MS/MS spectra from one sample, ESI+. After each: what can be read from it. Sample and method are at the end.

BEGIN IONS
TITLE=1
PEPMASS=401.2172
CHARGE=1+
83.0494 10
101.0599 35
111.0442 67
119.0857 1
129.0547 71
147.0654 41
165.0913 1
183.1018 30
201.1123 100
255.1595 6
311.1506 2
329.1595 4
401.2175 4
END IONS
The ion is C20H33O8+. (p = 1.00). Eluted at 0.3 min.
Peaks: 401.2175 C20H33O8+ precursor | 255.1595 C14H23O4+ | 201.1123 C10H17O4+ | 183.1018 C10H15O3+ | 147.0654 C6H11O4+ | 129.0547 C6H9O3+ | 111.0442 C6H7O2+ | 101.0599 C5H9O2+ | 83.0494 C5H7O+

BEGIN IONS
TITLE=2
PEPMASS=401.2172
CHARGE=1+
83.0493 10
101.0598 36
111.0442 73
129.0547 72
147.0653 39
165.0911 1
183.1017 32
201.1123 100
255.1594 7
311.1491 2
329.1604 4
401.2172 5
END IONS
The ion is C20H33O8+. (p = 1.00). Eluted at 0.4 min.
Peaks: 401.2172 C20H33O8+ precursor | 329.1604 C16H25O7+ loss of C4H8O | 255.1594 C14H23O4+ | 201.1123 C10H17O4+ | 183.1017 C10H15O3+ | 147.0653 C6H11O4+ | 129.0547 C6H9O3+ | 111.0442 C6H7O2+ | 101.0598 C5H9O2+ | 83.0493 C5H7O+

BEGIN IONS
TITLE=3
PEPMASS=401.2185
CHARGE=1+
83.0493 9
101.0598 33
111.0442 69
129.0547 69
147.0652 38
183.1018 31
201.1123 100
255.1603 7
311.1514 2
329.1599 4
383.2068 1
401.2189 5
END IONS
The ion is C20H33O8+. Likely class: Carboxylic acids and derivatives. (p = 1.00). Eluted at 0.5 min.
Peaks: 401.2189 C20H33O8+ precursor | 255.1603 C14H23O4+ | 201.1123 C10H17O4+ | 183.1018 C10H15O3+ | 147.0652 C6H11O4+ | 129.0547 C6H9O3+ | 111.0442 C6H7O2+ | 101.0598 C5H9O2+ | 83.0493 C5H7O+

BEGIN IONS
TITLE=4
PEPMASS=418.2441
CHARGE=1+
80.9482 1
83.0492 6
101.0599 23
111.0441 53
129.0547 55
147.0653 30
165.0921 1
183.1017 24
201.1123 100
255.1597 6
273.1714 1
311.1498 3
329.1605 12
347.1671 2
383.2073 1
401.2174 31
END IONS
The ion is C20H36NO8+. (p = 1.00). Eluted at 0.5 min.
Peaks: 401.2174 C20H33O8+ loss of NH3 | 329.1605 C16H25O7+ loss of C4H11NO | 255.1597 C14H23O4+ | 201.1123 C10H17O4+ | 183.1017 C10H15O3+ | 147.0653 C6H11O4+ | 129.0547 C6H9O3+ | 111.0441 C6H7O2+ | 101.0599 C5H9O2+ | 83.0492 C5H7O+

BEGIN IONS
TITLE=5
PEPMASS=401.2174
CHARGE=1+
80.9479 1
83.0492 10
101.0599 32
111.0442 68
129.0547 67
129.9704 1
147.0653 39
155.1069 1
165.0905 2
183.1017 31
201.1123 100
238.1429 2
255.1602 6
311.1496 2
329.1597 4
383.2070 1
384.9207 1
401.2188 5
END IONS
The ion is C20H33O8+. (p = 1.00). Eluted at 0.5 min.
Peaks: 401.2188 C20H33O8+ precursor | 329.1597 C16H25O7+ loss of C4H8O | 255.1602 C14H23O4+ | 201.1123 C10H17O4+ | 183.1017 C10H15O3+ | 147.0653 C6H11O4+ | 129.0547 C6H9O3+ | 111.0442 C6H7O2+ | 101.0599 C5H9O2+ | 83.0492 C5H7O+

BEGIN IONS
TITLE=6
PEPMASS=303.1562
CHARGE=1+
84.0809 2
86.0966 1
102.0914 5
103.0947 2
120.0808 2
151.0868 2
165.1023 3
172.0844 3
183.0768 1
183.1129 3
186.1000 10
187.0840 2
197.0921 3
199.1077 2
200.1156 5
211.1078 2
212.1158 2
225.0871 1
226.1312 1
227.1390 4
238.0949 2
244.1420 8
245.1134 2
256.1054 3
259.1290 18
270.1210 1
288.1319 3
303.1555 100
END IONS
Likely formula C13H22N2O6 ([M+H]+, ion C13H23N2O6+). (p = 0.93). Eluted at 0.7 min.
Peaks: 303.1555 C13H23N2O6+ precursor | 288.1319 C12H20N2O6+• | 259.1290 C11H19N2O5+ loss of C2H4O | 256.1054 C11H16N2O5+• | 245.1134 C10H17N2O5+ loss of C3H6O | 227.1390 C11H19N2O3+ loss of C2H4O3 | 225.0871 C10H13N2O4+ loss of C3H10O2 | 212.1158 C10H16N2O3+• | 211.1078 C10H15N2O3+ loss of C3H8O3 | 199.1077 C9H15N2O3+ | 197.0921 C9H13N2O3+ | 183.1129 C9H15N2O2+ | 183.0768 C8H11N2O3+ | 165.1023 C9H13N2O+ | 151.0868 C8H11N2O+ | 120.0808 C8H10N+ | 102.0914 C5H12NO+ | 86.0966 C5H12N+ | 84.0809 C5H10N+

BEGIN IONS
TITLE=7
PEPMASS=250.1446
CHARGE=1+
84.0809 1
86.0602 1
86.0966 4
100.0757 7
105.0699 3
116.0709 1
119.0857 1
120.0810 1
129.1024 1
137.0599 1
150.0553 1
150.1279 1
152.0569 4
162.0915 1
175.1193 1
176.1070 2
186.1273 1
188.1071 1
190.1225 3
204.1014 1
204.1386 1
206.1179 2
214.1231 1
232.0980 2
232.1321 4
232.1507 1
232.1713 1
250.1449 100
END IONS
The ion is C14H20NO3+. (p = 1.00). Eluted at 0.7 min.
Peaks: 250.1449 C14H20NO3+ precursor | 214.1231 C14H16NO+ loss of 2 H2O | 206.1179 C12H16NO2+ loss of C2H4O | 204.1386 C13H18NO+ loss of CH2O2 | 204.1014 C12H14NO2+ loss of C2H6O | 190.1225 C12H16NO+ loss of C2H4O2 | 188.1071 C12H14NO+ loss of C2H6O2 | 186.1273 C13H16N+ loss of CH2O2 + H2O | 176.1070 C11H14NO+ loss of C3H6O2 | 162.0915 C10H12NO+ loss of C4H8O2 | 150.1279 C10H16N+ | 150.0553 C8H8NO2+ | 137.0599 C8H9O2+ | 120.0810 C8H10N+ | 119.0857 C9H11+ | 116.0709 C5H10NO2+ | 105.0699 C8H9+ | 100.0757 C5H10NO+ | 86.0966 C5H12N+ | 86.0602 C4H8NO+ | 84.0809 C5H10N+

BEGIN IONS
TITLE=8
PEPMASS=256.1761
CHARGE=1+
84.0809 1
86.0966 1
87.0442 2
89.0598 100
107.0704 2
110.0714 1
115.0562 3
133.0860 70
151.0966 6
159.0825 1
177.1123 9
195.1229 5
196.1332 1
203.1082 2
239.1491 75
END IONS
Best structure, with high confidence: pentaethylene glycol, OCCOCCOCCOCCOCCO (C10H22O6, [M+NH4]+). (p = 0.91). Eluted at 0.8 min.
Structure candidates for C10H22O6 [M+NH4]+, most likely first: pentaethylene glycol, OCCOCCOCCOCCOCCO (0.91) | something else (0.09)
Peaks: 239.1491 C10H23O6+ loss of NH3 | 195.1229 C8H19O5+ loss of C2H7NO | 177.1123 C8H17O4+ loss of C2H9NO2 | 151.0966 C6H15O4+ | 133.0860 C6H13O3+ | 89.0598 C4H9O2+

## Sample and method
Source given for the study: environmental samples
Mass spectrometer: Q Exactive
Study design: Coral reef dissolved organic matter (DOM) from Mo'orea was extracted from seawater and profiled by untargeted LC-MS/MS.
Method: Q Exactive LC-MS/MS, PPL extract
Material: seawater DOM (PPL extract)
Setting: coral reef, Mo'orea
Project: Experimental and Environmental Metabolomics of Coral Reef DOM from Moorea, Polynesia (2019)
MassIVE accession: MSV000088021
